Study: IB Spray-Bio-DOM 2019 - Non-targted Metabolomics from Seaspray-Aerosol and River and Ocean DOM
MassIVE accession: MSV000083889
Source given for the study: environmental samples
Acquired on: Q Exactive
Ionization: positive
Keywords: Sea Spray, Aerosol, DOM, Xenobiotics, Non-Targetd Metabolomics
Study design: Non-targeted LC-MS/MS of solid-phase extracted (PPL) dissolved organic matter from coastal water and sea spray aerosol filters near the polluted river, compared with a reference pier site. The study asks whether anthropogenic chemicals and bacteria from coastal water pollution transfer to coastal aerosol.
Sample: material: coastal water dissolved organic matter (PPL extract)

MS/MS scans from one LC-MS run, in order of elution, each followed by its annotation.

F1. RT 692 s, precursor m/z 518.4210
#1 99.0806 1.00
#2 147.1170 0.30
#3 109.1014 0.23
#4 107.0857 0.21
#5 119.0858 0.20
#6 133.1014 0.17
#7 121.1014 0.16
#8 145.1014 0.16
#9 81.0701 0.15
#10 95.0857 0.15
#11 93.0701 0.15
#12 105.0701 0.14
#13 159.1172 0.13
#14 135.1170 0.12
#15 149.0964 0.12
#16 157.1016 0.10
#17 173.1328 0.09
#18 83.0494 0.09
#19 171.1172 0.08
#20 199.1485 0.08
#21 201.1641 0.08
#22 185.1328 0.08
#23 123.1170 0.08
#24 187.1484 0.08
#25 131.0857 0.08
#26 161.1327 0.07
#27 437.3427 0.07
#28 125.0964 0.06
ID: Ion formula C32H56NO4+; adduct and structure open.
Peak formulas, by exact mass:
- 81.0701 = C6H9+
- 83.0494 = C5H7O+
- 93.0701 = C7H9+
- 95.0857 = C7H11+
- 99.0806 = C6H11O+
- 105.0701 = C8H9+
- 107.0857 = C8H11+
- 109.1014 = C8H13+
- 119.0858 = C9H11+
- 121.1014 = C9H13+
- 123.1170 = C9H15+
- 125.0964 = C8H13O+
- 131.0857 = C10H11+
- 135.1170 = C10H15+
- 145.1014 = C11H13+
- 147.1170 = C11H15+
- 149.0964 = C10H13O+
- 157.1016 = C12H13+
- 159.1172 = C12H15+
- 161.1327 = C12H17+
- 171.1172 = C13H15+
- 173.1328 = C13H17+
- 185.1328 = C14H17+
- 187.1484 = C14H19+
- 199.1485 = C15H19+
- 201.1641 = C15H21+
- 437.3427 = C30H45O2+ (loss of C2H11NO2)

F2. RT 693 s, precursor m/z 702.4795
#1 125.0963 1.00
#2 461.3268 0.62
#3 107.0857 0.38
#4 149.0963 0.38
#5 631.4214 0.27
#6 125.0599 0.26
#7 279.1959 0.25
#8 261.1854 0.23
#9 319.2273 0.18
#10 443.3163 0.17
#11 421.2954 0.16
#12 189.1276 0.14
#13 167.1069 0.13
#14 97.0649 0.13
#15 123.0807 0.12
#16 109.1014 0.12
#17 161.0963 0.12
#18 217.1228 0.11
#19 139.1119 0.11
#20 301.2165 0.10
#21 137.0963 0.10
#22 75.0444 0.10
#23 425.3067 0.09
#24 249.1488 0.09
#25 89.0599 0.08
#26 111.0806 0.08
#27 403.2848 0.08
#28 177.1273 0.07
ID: Likely formula C37H64O11 ([M+NH4]+, ion C37H68NO11+). Likely class: Fatty Acyls.
Candidates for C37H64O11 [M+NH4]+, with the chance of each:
- CCC1(C2OC(C3OC(O)(CO)C(C)CC3C)CC2C)CCC(C2(C)CCC3(CC(O)C(C)C(C(C)C(OC)C(C)C(=O)OC)O3)O2)O1 12%
- CCC1(C2OC(C3OC(CO)(OC)C(C)CC3C)CC2C)CCC(C2(C)CCC3(CC(O)C(C)C(C(C)C(OC)C(C)C(=O)O)O3)O2)O1 4%
- CCC1(C2CCC(CC)(C3OC(C4OC(O)(CO)C(C)CC4C)CC3C)O2)CCC2(CC(O)C(C)C(C(C)C(OC)C(C)C(=O)O)O2)O1 3%
- none of these 81%
Peak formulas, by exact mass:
- 75.0444 = C3H7O2+
- 97.0649 = C6H9O+
- 107.0857 = C8H11+
- 109.1014 = C8H13+
- 111.0806 = C7H11O+
- 123.0807 = C8H11O+
- 125.0599 = C7H9O2+
- 125.0963 = C8H13O+
- 137.0963 = C9H13O+
- 139.1119 = C9H15O+
- 149.0963 = C10H13O+
- 161.0963 = C11H13O+
- 167.1069 = C10H15O2+
- 177.1273 = C12H17O+
- 189.1276 = C13H17O+
- 217.1228 = C14H17O2+
- 249.1488 = C15H21O3+
- 261.1854 = C17H25O2+
- 279.1959 = C17H27O3+
- 301.2165 = C20H29O2+
- 319.2273 = C20H31O3+
- 421.2954 = C25H41O5+
- 631.4214 = C37H59O8+ (loss of H9NO3)

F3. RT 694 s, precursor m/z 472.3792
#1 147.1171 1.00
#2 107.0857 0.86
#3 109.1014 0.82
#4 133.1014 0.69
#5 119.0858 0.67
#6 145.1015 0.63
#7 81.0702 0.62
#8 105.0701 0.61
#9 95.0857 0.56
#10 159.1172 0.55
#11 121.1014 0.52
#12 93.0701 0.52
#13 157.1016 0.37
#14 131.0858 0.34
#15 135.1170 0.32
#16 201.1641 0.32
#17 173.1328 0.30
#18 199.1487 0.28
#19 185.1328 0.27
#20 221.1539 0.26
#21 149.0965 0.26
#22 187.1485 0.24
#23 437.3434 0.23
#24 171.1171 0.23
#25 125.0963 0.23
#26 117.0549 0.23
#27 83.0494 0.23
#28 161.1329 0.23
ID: Ion formula C30H50NO3+; adduct and structure open.
Peak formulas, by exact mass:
- 81.0702 = C6H9+
- 83.0494 = C5H7O+
- 93.0701 = C7H9+
- 95.0857 = C7H11+
- 105.0701 = C8H9+
- 107.0857 = C8H11+
- 109.1014 = C8H13+
- 117.0549 = C5H9O3+
- 119.0858 = C9H11+
- 121.1014 = C9H13+
- 125.0963 = C8H13O+
- 131.0858 = C10H11+
- 135.1170 = C10H15+
- 145.1015 = C11H13+
- 147.1171 = C11H15+
- 149.0965 = C10H13O+
- 157.1016 = C12H13+
- 159.1172 = C12H15+
- 161.1329 = C12H17+
- 171.1171 = C13H15+
- 173.1328 = C13H17+
- 185.1328 = C14H17+
- 187.1485 = C14H19+
- 199.1487 = C15H19+
- 201.1641 = C15H21+
- 221.1539 = C14H21O2+

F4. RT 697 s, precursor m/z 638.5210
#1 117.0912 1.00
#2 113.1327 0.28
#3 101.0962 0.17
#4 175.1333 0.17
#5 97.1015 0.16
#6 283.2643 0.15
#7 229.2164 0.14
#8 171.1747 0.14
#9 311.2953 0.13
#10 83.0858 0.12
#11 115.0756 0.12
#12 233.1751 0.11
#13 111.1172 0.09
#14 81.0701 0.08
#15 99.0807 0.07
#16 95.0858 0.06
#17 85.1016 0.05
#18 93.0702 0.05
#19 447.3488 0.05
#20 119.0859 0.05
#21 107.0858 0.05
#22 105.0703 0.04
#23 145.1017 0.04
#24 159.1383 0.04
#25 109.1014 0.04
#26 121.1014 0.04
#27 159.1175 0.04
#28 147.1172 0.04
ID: Likely formula C34H68O9 ([M+NH4]+, ion C34H72NO9+).
Peak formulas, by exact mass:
- 81.0701 = C6H9+
- 83.0858 = C6H11+
- 85.1016 = C6H13+
- 93.0702 = C7H9+
- 95.0858 = C7H11+
- 97.1015 = C7H13+
- 99.0807 = C6H11O+
- 101.0962 = C6H13O+
- 105.0703 = C8H9+
- 107.0858 = C8H11+
- 109.1014 = C8H13+
- 111.1172 = C8H15+
- 113.1327 = C8H17+
- 115.0756 = C6H11O2+
- 117.0912 = C6H13O2+
- 119.0859 = C9H11+
- 121.1014 = C9H13+
- 145.1017 = C11H13+
- 159.1383 = C9H19O2+
- 171.1747 = C11H23O+
- 175.1333 = C9H19O3+
- 229.2164 = C14H29O2+
- 233.1751 = C12H25O4+
- 283.2643 = C18H35O2+
- 311.2953 = C20H39O2+

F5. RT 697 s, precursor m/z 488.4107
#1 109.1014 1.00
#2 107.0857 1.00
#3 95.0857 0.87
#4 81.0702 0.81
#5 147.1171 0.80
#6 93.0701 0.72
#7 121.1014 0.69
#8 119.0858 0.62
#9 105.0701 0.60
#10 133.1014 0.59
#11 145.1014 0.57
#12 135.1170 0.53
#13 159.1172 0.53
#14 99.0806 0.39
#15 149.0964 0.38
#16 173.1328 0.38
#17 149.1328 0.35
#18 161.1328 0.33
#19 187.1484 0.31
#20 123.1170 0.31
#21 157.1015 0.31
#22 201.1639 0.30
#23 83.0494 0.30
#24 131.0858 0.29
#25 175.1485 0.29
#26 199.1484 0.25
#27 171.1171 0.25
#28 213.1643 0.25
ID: Ion formula C31H54NO3+; adduct and structure open. Likely class: Prenol lipids.
Peak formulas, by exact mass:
- 81.0702 = C6H9+
- 83.0494 = C5H7O+
- 93.0701 = C7H9+
- 95.0857 = C7H11+
- 99.0806 = C6H11O+
- 105.0701 = C8H9+
- 107.0857 = C8H11+
- 109.1014 = C8H13+
- 119.0858 = C9H11+
- 121.1014 = C9H13+
- 123.1170 = C9H15+
- 131.0858 = C10H11+
- 135.1170 = C10H15+
- 145.1014 = C11H13+
- 147.1171 = C11H15+
- 149.0964 = C10H13O+
- 149.1328 = C11H17+
- 157.1015 = C12H13+
- 159.1172 = C12H15+
- 161.1328 = C12H17+
- 171.1171 = C13H15+
- 173.1328 = C13H17+
- 175.1485 = C13H19+
- 187.1484 = C14H19+
- 199.1484 = C15H19+
- 201.1639 = C15H21+
- 213.1643 = C16H21+

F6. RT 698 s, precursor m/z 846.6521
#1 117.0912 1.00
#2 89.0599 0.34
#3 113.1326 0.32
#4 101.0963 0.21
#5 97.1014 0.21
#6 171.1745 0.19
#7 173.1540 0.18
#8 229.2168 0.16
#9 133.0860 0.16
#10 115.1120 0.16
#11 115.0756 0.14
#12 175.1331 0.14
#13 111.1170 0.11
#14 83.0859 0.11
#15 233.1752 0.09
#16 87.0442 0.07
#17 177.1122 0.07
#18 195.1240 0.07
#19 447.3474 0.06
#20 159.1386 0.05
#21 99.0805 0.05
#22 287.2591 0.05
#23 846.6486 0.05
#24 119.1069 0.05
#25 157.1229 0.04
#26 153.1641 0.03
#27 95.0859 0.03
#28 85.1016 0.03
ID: Likely formula C43H88O14 ([M+NH4]+, ion C43H92NO14+). Likely class: Organooxygen compounds.
Peak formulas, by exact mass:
- 83.0859 = C6H11+
- 87.0442 = C4H7O2+
- 89.0599 = C4H9O2+
- 97.1014 = C7H13+
- 99.0805 = C6H11O+
- 101.0963 = C6H13O+
- 111.1170 = C8H15+
- 113.1326 = C8H17+
- 115.0756 = C6H11O2+
- 115.1120 = C7H15O+
- 117.0912 = C6H13O2+
- 119.1069 = C6H15O2+
- 159.1386 = C9H19O2+
- 171.1745 = C11H23O+
- 173.1540 = C10H21O2+
- 175.1331 = C9H19O3+
- 177.1122 = C8H17O4+
- 229.2168 = C14H29O2+
- 233.1752 = C12H25O4+
- 287.2591 = C17H35O3+
- 447.3474 = C28H47O4+
- 846.6486 = C43H92NO14+ (precursor)

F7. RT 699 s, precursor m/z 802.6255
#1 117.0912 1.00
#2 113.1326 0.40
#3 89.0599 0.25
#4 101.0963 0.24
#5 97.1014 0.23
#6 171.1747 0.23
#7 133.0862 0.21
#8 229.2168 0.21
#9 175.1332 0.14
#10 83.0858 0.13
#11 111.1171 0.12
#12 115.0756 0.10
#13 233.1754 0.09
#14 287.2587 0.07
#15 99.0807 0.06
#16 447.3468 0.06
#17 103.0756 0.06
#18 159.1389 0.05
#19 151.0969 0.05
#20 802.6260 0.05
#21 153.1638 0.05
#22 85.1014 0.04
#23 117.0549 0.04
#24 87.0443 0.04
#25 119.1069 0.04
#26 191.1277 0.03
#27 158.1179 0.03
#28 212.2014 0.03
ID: Likely formula C41H84O13 ([M+NH4]+, ion C41H88NO13+). Likely class: Organooxygen compounds.
Candidates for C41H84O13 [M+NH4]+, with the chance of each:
- CCCCCCCCOCC(C)OCC(C)OCC(C)OCC(C)OCC(C)OCC(C)OCC(C)OCC(C)OCC(C)OCCOCCOCCO (in silico) 10%
- none of these 90%
Peak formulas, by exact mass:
- 83.0858 = C6H11+
- 85.1014 = C6H13+
- 89.0599 = C4H9O2+
- 97.1014 = C7H13+
- 99.0807 = C6H11O+
- 101.0963 = C6H13O+
- 103.0756 = C5H11O2+
- 111.1171 = C8H15+
- 113.1326 = C8H17+
- 115.0756 = C6H11O2+
- 117.0912 = C6H13O2+
- 151.0969 = C6H15O4+
- 153.1638 = C11H21+
- 159.1389 = C9H19O2+
- 171.1747 = C11H23O+
- 175.1332 = C9H19O3+
- 229.2168 = C14H29O2+
- 233.1754 = C12H25O4+
- 287.2587 = C17H35O3+
- 802.6260 = C41H88NO13+ (precursor)

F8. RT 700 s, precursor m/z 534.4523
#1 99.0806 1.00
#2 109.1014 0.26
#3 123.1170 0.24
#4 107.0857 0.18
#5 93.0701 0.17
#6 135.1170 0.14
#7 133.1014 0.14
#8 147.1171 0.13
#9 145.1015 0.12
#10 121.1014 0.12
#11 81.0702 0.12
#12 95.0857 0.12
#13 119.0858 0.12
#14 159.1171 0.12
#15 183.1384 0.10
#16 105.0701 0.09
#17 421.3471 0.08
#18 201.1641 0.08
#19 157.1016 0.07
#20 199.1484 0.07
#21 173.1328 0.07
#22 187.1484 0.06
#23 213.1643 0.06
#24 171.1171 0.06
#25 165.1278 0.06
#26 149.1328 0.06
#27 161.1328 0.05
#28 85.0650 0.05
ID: Tentative composition C33H60NO4+.
Peak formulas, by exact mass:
- 81.0702 = C6H9+
- 85.0650 = C5H9O+
- 93.0701 = C7H9+
- 95.0857 = C7H11+
- 99.0806 = C6H11O+
- 105.0701 = C8H9+
- 107.0857 = C8H11+
- 109.1014 = C8H13+
- 119.0858 = C9H11+
- 121.1014 = C9H13+
- 123.1170 = C9H15+
- 135.1170 = C10H15+
- 145.1015 = C11H13+
- 147.1171 = C11H15+
- 149.1328 = C11H17+
- 157.1016 = C12H13+
- 159.1171 = C12H15+
- 161.1328 = C12H17+
- 165.1278 = C11H17O+
- 171.1171 = C13H15+
- 173.1328 = C13H17+
- 183.1384 = C11H19O2+
- 187.1484 = C14H19+
- 199.1484 = C15H19+
- 201.1641 = C15H21+
- 213.1643 = C16H21+
- 421.3471 = C30H45O+ (loss of C3H15NO3)

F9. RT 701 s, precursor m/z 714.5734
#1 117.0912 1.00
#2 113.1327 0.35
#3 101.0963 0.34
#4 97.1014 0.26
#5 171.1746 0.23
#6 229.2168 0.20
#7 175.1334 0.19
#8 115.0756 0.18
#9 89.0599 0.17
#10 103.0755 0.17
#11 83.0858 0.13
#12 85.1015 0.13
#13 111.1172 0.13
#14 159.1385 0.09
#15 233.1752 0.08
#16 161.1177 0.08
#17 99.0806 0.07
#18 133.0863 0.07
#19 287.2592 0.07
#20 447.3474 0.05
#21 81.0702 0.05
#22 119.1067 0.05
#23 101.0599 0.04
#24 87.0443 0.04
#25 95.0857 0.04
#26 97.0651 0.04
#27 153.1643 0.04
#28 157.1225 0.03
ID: Likely formula C37H76O11 ([M+NH4]+, ion C37H80NO11+). Likely class: Organooxygen compounds.
Peak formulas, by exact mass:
- 81.0702 = C6H9+
- 83.0858 = C6H11+
- 85.1015 = C6H13+
- 87.0443 = C4H7O2+
- 97.1014 = C7H13+
- 99.0806 = C6H11O+
- 101.0599 = C5H9O2+
- 101.0963 = C6H13O+
- 103.0755 = C5H11O2+
- 111.1172 = C8H15+
- 113.1327 = C8H17+
- 115.0756 = C6H11O2+
- 117.0912 = C6H13O2+
- 119.1067 = C6H15O2+
- 159.1385 = C9H19O2+
- 161.1177 = C8H17O3+
- 171.1746 = C11H23O+
- 175.1334 = C9H19O3+
- 229.2168 = C14H29O2+
- 233.1752 = C12H25O4+
- 287.2592 = C17H35O3+

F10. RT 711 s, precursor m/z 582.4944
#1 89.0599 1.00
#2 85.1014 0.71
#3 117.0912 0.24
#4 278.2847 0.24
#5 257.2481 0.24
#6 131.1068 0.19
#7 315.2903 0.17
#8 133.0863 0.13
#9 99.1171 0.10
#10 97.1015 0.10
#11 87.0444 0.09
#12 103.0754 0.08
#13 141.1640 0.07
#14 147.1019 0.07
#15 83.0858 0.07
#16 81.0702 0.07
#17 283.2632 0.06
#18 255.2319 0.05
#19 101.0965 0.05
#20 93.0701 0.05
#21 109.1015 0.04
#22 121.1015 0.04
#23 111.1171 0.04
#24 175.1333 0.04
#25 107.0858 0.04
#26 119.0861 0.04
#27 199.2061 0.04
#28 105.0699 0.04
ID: Ion formula C31H68NO8+; adduct and structure open. Likely class: Organooxygen compounds.
Peak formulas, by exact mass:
- 81.0702 = C6H9+
- 83.0858 = C6H11+
- 85.1014 = C6H13+
- 87.0444 = C4H7O2+
- 93.0701 = C7H9+
- 97.1015 = C7H13+
- 99.1171 = C7H15+
- 101.0965 = C6H13O+
- 103.0754 = C5H11O2+
- 107.0858 = C8H11+
- 109.1015 = C8H13+
- 111.1171 = C8H15+
- 117.0912 = C6H13O2+
- 119.0861 = C9H11+
- 121.1015 = C9H13+
- 131.1068 = C7H15O2+
- 141.1640 = C10H21+
- 147.1019 = C7H15O3+
- 175.1333 = C9H19O3+
- 255.2319 = C16H31O2+
- 257.2481 = C16H33O2+
- 278.2847 = C19H36N+
- 283.2632 = C18H35O2+
- 315.2903 = C19H39O3+

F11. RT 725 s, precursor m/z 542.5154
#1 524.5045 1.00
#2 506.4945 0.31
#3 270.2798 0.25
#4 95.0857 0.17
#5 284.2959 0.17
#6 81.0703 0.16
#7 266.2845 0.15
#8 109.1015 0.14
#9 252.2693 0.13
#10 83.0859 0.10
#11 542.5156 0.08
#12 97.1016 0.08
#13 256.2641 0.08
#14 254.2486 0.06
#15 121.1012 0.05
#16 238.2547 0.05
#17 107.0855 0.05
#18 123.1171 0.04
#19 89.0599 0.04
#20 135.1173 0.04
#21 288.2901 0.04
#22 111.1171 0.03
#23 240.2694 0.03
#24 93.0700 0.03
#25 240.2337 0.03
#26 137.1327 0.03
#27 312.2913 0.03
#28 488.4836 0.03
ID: Likely formula C33H67NO4 ([M+H]+, ion C33H68NO4+).
Peak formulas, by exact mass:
- 81.0703 = C6H9+
- 83.0859 = C6H11+
- 95.0857 = C7H11+
- 97.1016 = C7H13+
- 107.0855 = C8H11+
- 109.1015 = C8H13+
- 121.1012 = C9H13+
- 123.1171 = C9H15+
- 135.1173 = C10H15+
- 252.2693 = C17H34N+
- 254.2486 = C16H32NO+
- 256.2641 = C16H34NO+
- 266.2845 = C18H36N+
- 270.2798 = C17H36NO+
- 284.2959 = C18H38NO+
- 506.4945 = C33H64NO2+ (loss of 2 H2O)
- 524.5045 = C33H66NO3+ (loss of H2O)
- 542.5156 = C33H68NO4+ (precursor)

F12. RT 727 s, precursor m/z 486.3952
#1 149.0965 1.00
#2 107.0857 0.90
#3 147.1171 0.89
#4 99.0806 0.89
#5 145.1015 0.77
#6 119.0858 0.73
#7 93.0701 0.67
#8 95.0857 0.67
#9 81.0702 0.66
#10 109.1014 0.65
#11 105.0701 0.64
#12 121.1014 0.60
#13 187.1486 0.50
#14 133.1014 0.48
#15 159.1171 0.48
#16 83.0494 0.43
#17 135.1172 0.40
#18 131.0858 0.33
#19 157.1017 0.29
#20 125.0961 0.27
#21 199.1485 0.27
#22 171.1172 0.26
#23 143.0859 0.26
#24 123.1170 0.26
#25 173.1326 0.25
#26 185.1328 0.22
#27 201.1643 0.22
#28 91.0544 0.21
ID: Ion formula C31H52NO3+; adduct and structure open. Likely class: Prenol lipids.
Peak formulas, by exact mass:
- 81.0702 = C6H9+
- 83.0494 = C5H7O+
- 91.0544 = C7H7+
- 93.0701 = C7H9+
- 95.0857 = C7H11+
- 99.0806 = C6H11O+
- 105.0701 = C8H9+
- 107.0857 = C8H11+
- 109.1014 = C8H13+
- 119.0858 = C9H11+
- 121.1014 = C9H13+
- 123.1170 = C9H15+
- 125.0961 = C8H13O+
- 131.0858 = C10H11+
- 135.1172 = C10H15+
- 143.0859 = C11H11+
- 145.1015 = C11H13+
- 147.1171 = C11H15+
- 149.0965 = C10H13O+
- 157.1017 = C12H13+
- 159.1171 = C12H15+
- 171.1172 = C13H15+
- 173.1326 = C13H17+
- 185.1328 = C14H17+
- 187.1486 = C14H19+
- 199.1485 = C15H19+
- 201.1643 = C15H21+

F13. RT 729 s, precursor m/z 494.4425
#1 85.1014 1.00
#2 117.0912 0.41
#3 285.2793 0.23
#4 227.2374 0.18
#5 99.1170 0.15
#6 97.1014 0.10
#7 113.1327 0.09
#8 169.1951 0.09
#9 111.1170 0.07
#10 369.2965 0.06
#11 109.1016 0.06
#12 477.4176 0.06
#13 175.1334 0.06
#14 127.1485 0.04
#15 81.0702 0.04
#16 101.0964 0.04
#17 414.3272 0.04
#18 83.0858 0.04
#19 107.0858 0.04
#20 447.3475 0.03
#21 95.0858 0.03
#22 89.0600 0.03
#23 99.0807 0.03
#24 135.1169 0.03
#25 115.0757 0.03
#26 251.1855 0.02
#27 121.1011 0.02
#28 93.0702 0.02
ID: Likely formula C27H56O6 ([M+NH4]+, ion C27H60NO6+). Likely class: Organooxygen compounds.
Candidates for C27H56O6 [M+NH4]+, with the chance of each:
- CCCCCCCCCCCCOCC(C)OCC(C)OCC(C)OCC(C)OCC(C)O (in silico) 20%
- CCCCCCCCCCCCOC(C)COC(C)COC(C)COC(C)COC(C)CO 7%
- none of these 73%
Peak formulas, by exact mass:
- 81.0702 = C6H9+
- 85.1014 = C6H13+
- 97.1014 = C7H13+
- 99.1170 = C7H15+
- 101.0964 = C6H13O+
- 109.1016 = C8H13+
- 111.1170 = C8H15+
- 113.1327 = C8H17+
- 117.0912 = C6H13O2+
- 127.1485 = C9H19+
- 169.1951 = C12H25+
- 175.1334 = C9H19O3+
- 227.2374 = C15H31O+

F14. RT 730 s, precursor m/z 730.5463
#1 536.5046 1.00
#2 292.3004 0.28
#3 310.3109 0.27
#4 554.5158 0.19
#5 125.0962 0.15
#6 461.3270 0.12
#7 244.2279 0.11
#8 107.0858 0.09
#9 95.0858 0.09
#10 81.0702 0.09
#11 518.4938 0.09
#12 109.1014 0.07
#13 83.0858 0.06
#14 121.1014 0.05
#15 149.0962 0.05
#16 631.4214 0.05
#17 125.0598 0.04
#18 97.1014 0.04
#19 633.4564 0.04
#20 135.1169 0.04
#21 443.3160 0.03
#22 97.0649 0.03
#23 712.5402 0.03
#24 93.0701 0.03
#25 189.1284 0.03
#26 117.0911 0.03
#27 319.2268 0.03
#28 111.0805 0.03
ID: Likely formula C40H75NO10 ([M+H]+, ion C40H76NO10+). Likely class: Sphingolipids.
Candidates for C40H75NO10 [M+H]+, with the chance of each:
- CCCCCCC=CCCCCCCCCCC(O)C(COC1OC(C(=O)O)C(O)C(O)C1O)NC(=O)C(O)CCCCCCCCCCCC 45%
- none of these 55%
Peak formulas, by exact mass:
- 81.0702 = C6H9+
- 83.0858 = C6H11+
- 95.0858 = C7H11+
- 97.1014 = C7H13+
- 107.0858 = C8H11+
- 109.1014 = C8H13+
- 121.1014 = C9H13+
- 125.0598 = C7H9O2+
- 125.0962 = C8H13O+
- 149.0962 = C10H13O+
- 244.2279 = C14H30NO2+
- 292.3004 = C20H38N+
- 310.3109 = C20H40NO+
- 518.4938 = C34H64NO2+
- 536.5046 = C34H66NO3+ (loss of C6H10O7)
- 554.5158 = C34H68NO4+ (loss of C6H8O6)

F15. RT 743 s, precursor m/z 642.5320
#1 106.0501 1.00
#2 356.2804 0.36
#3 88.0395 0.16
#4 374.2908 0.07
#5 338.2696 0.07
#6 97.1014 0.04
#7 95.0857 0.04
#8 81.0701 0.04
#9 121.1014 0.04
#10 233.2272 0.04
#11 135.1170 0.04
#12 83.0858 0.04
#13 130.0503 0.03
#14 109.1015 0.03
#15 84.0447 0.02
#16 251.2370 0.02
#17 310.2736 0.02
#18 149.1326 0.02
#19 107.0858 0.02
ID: Likely formula C37H71NO7 ([M+H]+, ion C37H72NO7+). Likely class: Carboxylic acids and derivatives.
Candidates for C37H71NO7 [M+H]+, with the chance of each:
- CC(C)CCCCCCCCCCCC(O)CC(=O)OC(CCCCCCCCCCCC(C)C)CC(=O)NC(CO)C(=O)O (in silico) 14%
- none of these 86%
Peak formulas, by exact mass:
- 81.0701 = C6H9+
- 88.0395 = C3H6NO2+
- 95.0857 = C7H11+
- 97.1014 = C7H13+
- 106.0501 = C3H8NO3+
- 121.1014 = C9H13+
- 338.2696 = C20H36NO3+
- 356.2804 = C20H38NO4+
- 374.2908 = C20H40NO5+

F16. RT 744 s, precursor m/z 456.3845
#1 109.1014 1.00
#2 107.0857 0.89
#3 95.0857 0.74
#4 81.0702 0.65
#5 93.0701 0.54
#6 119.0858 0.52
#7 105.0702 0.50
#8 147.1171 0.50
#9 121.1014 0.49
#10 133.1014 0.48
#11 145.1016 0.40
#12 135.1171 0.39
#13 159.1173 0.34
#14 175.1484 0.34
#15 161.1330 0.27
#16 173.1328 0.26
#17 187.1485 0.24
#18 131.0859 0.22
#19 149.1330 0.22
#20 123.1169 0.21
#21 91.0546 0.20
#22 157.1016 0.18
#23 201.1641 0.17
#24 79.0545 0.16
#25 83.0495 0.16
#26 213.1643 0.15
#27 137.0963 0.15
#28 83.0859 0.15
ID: Likely formula C30H46O2 ([M+NH4]+, ion C30H50NO2+).
Peak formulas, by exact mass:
- 79.0545 = C6H7+
- 81.0702 = C6H9+
- 83.0495 = C5H7O+
- 83.0859 = C6H11+
- 91.0546 = C7H7+
- 93.0701 = C7H9+
- 95.0857 = C7H11+
- 105.0702 = C8H9+
- 107.0857 = C8H11+
- 109.1014 = C8H13+
- 119.0858 = C9H11+
- 121.1014 = C9H13+
- 123.1169 = C9H15+
- 131.0859 = C10H11+
- 135.1171 = C10H15+
- 137.0963 = C9H13O+
- 145.1016 = C11H13+
- 147.1171 = C11H15+
- 149.1330 = C11H17+
- 157.1016 = C12H13+
- 159.1173 = C12H15+
- 161.1330 = C12H17+
- 173.1328 = C13H17+
- 175.1484 = C13H19+
- 187.1485 = C14H19+
- 201.1641 = C15H21+
- 213.1643 = C16H21+

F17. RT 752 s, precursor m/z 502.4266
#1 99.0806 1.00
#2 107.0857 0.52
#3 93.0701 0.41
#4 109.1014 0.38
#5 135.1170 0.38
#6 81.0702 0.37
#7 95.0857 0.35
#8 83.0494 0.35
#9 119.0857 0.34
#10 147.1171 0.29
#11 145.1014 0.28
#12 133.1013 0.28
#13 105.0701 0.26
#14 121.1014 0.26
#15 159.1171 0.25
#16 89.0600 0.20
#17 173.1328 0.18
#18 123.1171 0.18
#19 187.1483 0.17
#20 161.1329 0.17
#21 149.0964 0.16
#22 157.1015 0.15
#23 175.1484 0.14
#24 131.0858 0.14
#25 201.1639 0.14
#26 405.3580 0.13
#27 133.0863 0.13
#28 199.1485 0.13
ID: Likely formula C32H52O3 ([M+NH4]+, ion C32H56NO3+).
Peak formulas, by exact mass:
- 81.0702 = C6H9+
- 83.0494 = C5H7O+
- 93.0701 = C7H9+
- 95.0857 = C7H11+
- 99.0806 = C6H11O+
- 105.0701 = C8H9+
- 107.0857 = C8H11+
- 109.1014 = C8H13+
- 119.0857 = C9H11+
- 121.1014 = C9H13+
- 123.1171 = C9H15+
- 131.0858 = C10H11+
- 135.1170 = C10H15+
- 145.1014 = C11H13+
- 147.1171 = C11H15+
- 149.0964 = C10H13O+
- 157.1015 = C12H13+
- 159.1171 = C12H15+
- 161.1329 = C12H17+
- 173.1328 = C13H17+
- 175.1484 = C13H19+
- 187.1483 = C14H19+
- 199.1485 = C15H19+
- 201.1639 = C15H21+

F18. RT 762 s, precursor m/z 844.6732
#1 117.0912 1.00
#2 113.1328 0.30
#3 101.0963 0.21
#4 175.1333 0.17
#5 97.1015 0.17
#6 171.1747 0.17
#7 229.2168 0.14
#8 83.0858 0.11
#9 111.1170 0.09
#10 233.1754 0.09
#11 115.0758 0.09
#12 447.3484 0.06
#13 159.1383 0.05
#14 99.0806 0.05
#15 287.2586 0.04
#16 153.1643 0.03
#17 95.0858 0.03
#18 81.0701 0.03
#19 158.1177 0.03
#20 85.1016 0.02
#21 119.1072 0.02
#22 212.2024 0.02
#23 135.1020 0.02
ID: Likely formula C44H90O13 ([M+NH4]+, ion C44H94NO13+). Likely class: Organooxygen compounds.
Candidates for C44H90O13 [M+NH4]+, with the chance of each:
- CCCCCCCCOCC(C)OCC(C)OCC(C)OCC(C)OCC(C)OCC(C)OCC(C)OCC(C)OCC(C)OCC(C)OCC(C)OCC(C)O (in silico) 12%
- none of these 88%
Peak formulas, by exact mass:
- 83.0858 = C6H11+
- 97.1015 = C7H13+
- 99.0806 = C6H11O+
- 101.0963 = C6H13O+
- 111.1170 = C8H15+
- 113.1328 = C8H17+
- 115.0758 = C6H11O2+
- 117.0912 = C6H13O2+
- 159.1383 = C9H19O2+
- 171.1747 = C11H23O+
- 175.1333 = C9H19O3+
- 229.2168 = C14H29O2+
- 233.1754 = C12H25O4+
- 287.2586 = C17H35O3+
- 447.3484 = C28H47O4+

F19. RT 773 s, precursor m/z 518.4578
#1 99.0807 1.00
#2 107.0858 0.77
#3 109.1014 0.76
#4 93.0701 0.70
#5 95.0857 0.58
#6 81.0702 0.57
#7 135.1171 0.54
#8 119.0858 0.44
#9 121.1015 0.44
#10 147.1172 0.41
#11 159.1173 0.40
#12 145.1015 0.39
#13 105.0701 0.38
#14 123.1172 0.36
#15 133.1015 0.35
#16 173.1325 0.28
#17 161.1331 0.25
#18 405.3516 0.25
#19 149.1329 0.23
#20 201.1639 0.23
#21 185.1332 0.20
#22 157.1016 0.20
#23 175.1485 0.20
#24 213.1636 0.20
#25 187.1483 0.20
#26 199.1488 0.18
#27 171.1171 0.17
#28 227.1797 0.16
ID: Tentative composition C33H60NO3+. This ion alone may not settle the call.
Peak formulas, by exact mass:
- 81.0702 = C6H9+
- 93.0701 = C7H9+
- 95.0857 = C7H11+
- 99.0807 = C6H11O+
- 105.0701 = C8H9+
- 107.0858 = C8H11+
- 109.1014 = C8H13+
- 119.0858 = C9H11+
- 121.1015 = C9H13+
- 123.1172 = C9H15+
- 135.1171 = C10H15+
- 145.1015 = C11H13+
- 147.1172 = C11H15+
- 149.1329 = C11H17+
- 157.1016 = C12H13+
- 159.1173 = C12H15+
- 161.1331 = C12H17+
- 171.1171 = C13H15+
- 173.1325 = C13H17+
- 175.1485 = C13H19+
- 185.1332 = C14H17+
- 187.1483 = C14H19+
- 199.1488 = C15H19+
- 201.1639 = C15H21+
- 213.1636 = C16H21+
- 227.1797 = C17H23+
- 405.3516 = C30H45+ (loss of C3H15NO3)

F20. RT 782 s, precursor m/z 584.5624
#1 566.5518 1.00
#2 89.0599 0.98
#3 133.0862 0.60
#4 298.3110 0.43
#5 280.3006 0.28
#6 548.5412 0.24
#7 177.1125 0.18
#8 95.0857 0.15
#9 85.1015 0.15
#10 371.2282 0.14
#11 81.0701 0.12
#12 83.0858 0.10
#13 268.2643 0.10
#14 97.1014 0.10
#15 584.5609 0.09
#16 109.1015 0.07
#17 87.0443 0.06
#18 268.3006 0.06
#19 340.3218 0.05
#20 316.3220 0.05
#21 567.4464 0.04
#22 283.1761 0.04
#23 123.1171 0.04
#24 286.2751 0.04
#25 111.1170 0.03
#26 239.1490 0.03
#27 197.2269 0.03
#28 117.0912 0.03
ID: Likely formula C36H73NO4 ([M+H]+, ion C36H74NO4+). Likely class: Sphingolipids.
Peak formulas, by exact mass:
- 81.0701 = C6H9+
- 83.0858 = C6H11+
- 85.1015 = C6H13+
- 87.0443 = C4H7O2+
- 95.0857 = C7H11+
- 97.1014 = C7H13+
- 109.1015 = C8H13+
- 268.2643 = C17H34NO+
- 268.3006 = C18H38N+
- 280.3006 = C19H38N+
- 298.3110 = C19H40NO+
- 316.3220 = C19H42NO2+
- 340.3218 = C21H42NO2+
- 548.5412 = C36H70NO2+ (loss of 2 H2O)
- 566.5518 = C36H72NO3+ (loss of H2O)
- 584.5609 = C36H74NO4+ (precursor)
